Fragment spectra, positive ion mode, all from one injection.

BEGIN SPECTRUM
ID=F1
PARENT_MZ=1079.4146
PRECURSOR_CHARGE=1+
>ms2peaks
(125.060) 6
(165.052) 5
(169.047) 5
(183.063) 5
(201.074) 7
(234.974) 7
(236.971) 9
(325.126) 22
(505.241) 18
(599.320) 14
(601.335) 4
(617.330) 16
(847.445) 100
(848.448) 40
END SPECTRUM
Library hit: Fidaxomicin; C52H74Cl2O18; [M+Na]+; CCc1c(Cl)c(O)c(Cl)c(O)c1C(=O)OC1C(C)OC(OCC2=CC=CCC(O)C(C)=CC(CC)C(OC3OC(C)(C)C(OC(=O)C(C)C)C(O)C3O)C(C)=CC(C)=CCC(C(C)O)OC2=O)C(OC)C1O. Stereochemistry is not determined. Elutes at 589 s.
Peak assignments: 125.060 = C7H9O2+; 165.052 = C7H10NaO3+; 169.047 = C6H10NaO4+; 183.063 = C7H12NaO4+; 201.074 = C7H14NaO5+; 325.126 = C14H22NaO7+

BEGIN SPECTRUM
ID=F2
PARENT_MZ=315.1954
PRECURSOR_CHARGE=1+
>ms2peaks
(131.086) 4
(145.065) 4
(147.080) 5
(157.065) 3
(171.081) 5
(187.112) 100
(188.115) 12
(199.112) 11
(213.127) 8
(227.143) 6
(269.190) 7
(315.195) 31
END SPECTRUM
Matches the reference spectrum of 1,4a-dimethyl-9-oxo-7-propan-2-yl-3,4,10,10a-tetrahydro-2H-phenanthrene-1-carboxylic acid. Formula C20H26O3, ion [M+H]+, structure CC(C)c1ccc2c(c1)C(=O)CC1C(C)(C(=O)O)CCCC21C. Belongs to Lipids and lipid-like molecules > Prenol lipids. Elutes at 589 s.
Peak assignments: 131.086 = C10H11+; 145.065 = C10H9O+; 147.080 = C10H11O+; 157.065 = C11H9O+; 171.081 = C12H11O+; 187.112 = C13H15O+; 199.112 = C14H15O+; 213.127 = C15H17O+; 227.143 = C16H19O+; 269.190 = C19H25O+; 315.195 = C20H27O3+ (precursor)

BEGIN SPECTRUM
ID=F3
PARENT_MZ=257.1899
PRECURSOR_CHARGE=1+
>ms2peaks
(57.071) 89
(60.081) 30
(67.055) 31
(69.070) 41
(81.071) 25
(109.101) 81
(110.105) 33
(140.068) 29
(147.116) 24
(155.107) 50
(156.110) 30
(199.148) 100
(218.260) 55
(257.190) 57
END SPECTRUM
Ion formula C18H25O+; adduct and structure open. Elutes at 590 s.
Peak assignments: 57.071 = C4H9+; 67.055 = C5H7+; 69.070 = C5H9+; 81.071 = C6H9+; 109.101 = C8H13+; 147.116 = C11H15+; 199.148 = C15H19+; 257.190 = C18H25O+ (precursor)
Candidates, with the chance of each: CC(=O)C=CC=C(C)C=CC1C(C)=CC(O)CC1(C)C as [M+H-H2O]+, p=0.14; Apo-13-zeaxanthinone, CC(=O)C=CC=C(C)C=CC1=C(C)CC(O)CC1(C)C as [M+H-H2O]+, p=0.11; C#CC12CCCC=C1C1(C)CCC(=O)C(C)C1CC2 as [M+H]+, p=0.06; none of these, p=0.69

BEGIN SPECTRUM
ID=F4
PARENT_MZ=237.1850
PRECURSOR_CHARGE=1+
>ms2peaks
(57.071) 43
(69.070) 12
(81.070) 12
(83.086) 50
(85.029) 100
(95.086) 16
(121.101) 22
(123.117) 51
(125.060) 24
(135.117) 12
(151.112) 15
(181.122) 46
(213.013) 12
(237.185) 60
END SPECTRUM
Ion formula C15H25O2+; adduct and structure open. Elutes at 592 s.
Peak assignments: 57.071 = C4H9+; 69.070 = C5H9+; 81.070 = C6H9+; 83.086 = C6H11+; 85.029 = C4H5O2+; 95.086 = C7H11+; 121.101 = C9H13+; 123.117 = C9H15+; 125.060 = C7H9O2+; 135.117 = C10H15+; 151.112 = C10H15O+; 181.122 = C11H17O2+; 237.185 = C15H25O2+ (precursor)

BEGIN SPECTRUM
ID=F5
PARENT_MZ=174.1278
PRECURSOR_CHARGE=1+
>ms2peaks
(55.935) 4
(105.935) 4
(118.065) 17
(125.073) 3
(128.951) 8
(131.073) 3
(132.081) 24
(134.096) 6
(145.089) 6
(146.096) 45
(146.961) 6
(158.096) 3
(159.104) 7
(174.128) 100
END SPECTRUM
Ion formula C12H16N+; adduct and structure open. Elutes at 593 s.
Peak assignments: 118.065 = C8H8N+; 132.081 = C9H10N+; 134.096 = C9H12N+; 145.089 = C10H11N+•; 146.096 = C10H12N+; 158.096 = C11H12N+; 159.104 = C11H13N+•; 174.128 = C12H16N+ (precursor)

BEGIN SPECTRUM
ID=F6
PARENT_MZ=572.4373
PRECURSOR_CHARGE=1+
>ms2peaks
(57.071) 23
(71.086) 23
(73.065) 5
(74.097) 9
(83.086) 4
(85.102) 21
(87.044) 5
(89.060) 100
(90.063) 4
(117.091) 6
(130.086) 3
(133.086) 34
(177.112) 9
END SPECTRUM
Ion formula C28H62NO10+; adduct and structure open. Likely class: Organooxygen compounds. Elutes at 594 s.
Peak assignments: 57.071 = C4H9+; 71.086 = C5H11+; 73.065 = C4H9O+; 83.086 = C6H11+; 85.102 = C6H13+; 87.044 = C4H7O2+; 89.060 = C4H9O2+; 117.091 = C6H13O2+; 133.086 = C6H13O3+; 177.112 = C8H17O4+

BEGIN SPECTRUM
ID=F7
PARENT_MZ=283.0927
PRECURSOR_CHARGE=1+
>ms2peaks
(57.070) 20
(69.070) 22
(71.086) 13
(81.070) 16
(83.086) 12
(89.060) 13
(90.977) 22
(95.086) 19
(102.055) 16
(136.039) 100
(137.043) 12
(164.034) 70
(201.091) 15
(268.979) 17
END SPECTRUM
C12H15N2O6+; most likely C12H14N2O6 as [M+H]+. No structure assigned. Elutes at 596 s.
Peak assignments: 57.070 = C4H9+; 69.070 = C5H9+; 71.086 = C5H11+; 81.070 = C6H9+; 83.086 = C6H11+; 89.060 = C4H9O2+; 95.086 = C7H11+; 102.055 = C4H8NO2+; 136.039 = C7H6NO2+; 164.034 = C8H6NO3+
Candidates for C12H14N2O6 [M+H]+, with the chance of each: N-(3-formamido-2-hydroxybenzoyl)-l-threonine, CC(O)C(NC(=O)c1cccc(NC=O)c1O)C(=O)O, p=0.53; CC(OC(=O)c1cccc(NC=O)c1O)C(N)C(=O)O (in silico), p=0.04; COC(=O)C(CO)NC(=O)c1cccc(NC=O)c1O, p=0.04; none of these, p=0.39

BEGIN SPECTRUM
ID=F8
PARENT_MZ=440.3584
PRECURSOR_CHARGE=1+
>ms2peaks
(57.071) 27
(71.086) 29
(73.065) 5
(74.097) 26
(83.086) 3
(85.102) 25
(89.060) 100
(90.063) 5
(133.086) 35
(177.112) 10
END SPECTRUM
Ion formula C22H50NO7+; adduct and structure open. Likely class: Organooxygen compounds. Elutes at 597 s.
Peak assignments: 57.071 = C4H9+; 71.086 = C5H11+; 73.065 = C4H9O+; 85.102 = C6H13+; 89.060 = C4H9O2+; 133.086 = C6H13O3+; 177.112 = C8H17O4+

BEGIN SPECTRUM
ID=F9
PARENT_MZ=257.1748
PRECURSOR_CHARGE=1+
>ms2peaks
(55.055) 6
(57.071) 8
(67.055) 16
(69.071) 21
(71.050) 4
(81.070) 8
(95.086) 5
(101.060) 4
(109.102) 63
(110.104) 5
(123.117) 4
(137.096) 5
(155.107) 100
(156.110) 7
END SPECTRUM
C14H25O4+; most likely C14H24O4 as [M+H]+. No structure assigned. Elutes at 597 s.
Peak assignments: 55.055 = C4H7+; 57.071 = C4H9+; 67.055 = C5H7+; 69.071 = C5H9+; 71.050 = C4H7O+; 81.070 = C6H9+; 95.086 = C7H11+; 101.060 = C5H9O2+; 109.102 = C8H13+; 137.096 = C9H13O+; 155.107 = C9H15O2+

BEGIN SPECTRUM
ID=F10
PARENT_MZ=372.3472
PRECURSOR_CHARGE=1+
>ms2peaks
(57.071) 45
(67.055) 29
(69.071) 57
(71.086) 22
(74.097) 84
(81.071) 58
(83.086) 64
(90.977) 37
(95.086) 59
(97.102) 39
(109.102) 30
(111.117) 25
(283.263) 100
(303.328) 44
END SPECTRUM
Ion formula C22H46NO3+; adduct and structure open. Elutes at 603 s.
Peak assignments: 57.071 = C4H9+; 67.055 = C5H7+; 69.071 = C5H9+; 71.086 = C5H11+; 81.071 = C6H9+; 83.086 = C6H11+; 95.086 = C7H11+; 97.102 = C7H13+; 109.102 = C8H13+; 111.117 = C8H15+; 283.263 = C18H35O2+

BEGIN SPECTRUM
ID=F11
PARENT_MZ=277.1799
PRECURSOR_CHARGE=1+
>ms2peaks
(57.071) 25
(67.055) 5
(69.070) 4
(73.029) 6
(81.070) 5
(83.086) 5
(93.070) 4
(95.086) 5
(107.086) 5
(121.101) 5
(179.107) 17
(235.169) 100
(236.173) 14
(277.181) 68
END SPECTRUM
Ion formula C17H25O3+; adduct and structure open. Elutes at 607 s.
Peak assignments: 57.071 = C4H9+; 67.055 = C5H7+; 73.029 = C3H5O2+; 81.070 = C6H9+; 83.086 = C6H11+; 93.070 = C7H9+; 95.086 = C7H11+; 107.086 = C8H11+; 121.101 = C9H13+; 179.107 = C11H15O2+; 235.169 = C15H23O2+; 277.181 = C17H25O3+ (precursor)

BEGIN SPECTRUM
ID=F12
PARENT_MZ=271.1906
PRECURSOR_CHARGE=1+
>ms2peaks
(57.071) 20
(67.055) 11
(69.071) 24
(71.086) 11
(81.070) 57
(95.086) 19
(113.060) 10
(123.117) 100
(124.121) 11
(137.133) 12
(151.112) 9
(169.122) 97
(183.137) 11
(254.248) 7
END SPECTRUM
C15H27O4+; most likely C15H26O4 as [M+H]+. No structure assigned. Elutes at 608 s.
Peak assignments: 57.071 = C4H9+; 67.055 = C5H7+; 69.071 = C5H9+; 71.086 = C5H11+; 81.070 = C6H9+; 95.086 = C7H11+; 113.060 = C6H9O2+; 123.117 = C9H15+; 137.133 = C10H17+; 151.112 = C10H15O+; 169.122 = C10H17O2+; 183.137 = C11H19O2+

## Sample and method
Instrument: Q Exactive HF
Preparation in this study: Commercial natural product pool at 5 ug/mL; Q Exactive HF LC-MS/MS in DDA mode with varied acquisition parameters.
Dose: 5 ug/mL
Material: commercial natural products pool
Method: DDA, isolation window setting 3
Project: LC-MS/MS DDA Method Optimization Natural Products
Keywords: Natural compounds, Parameters, DDA
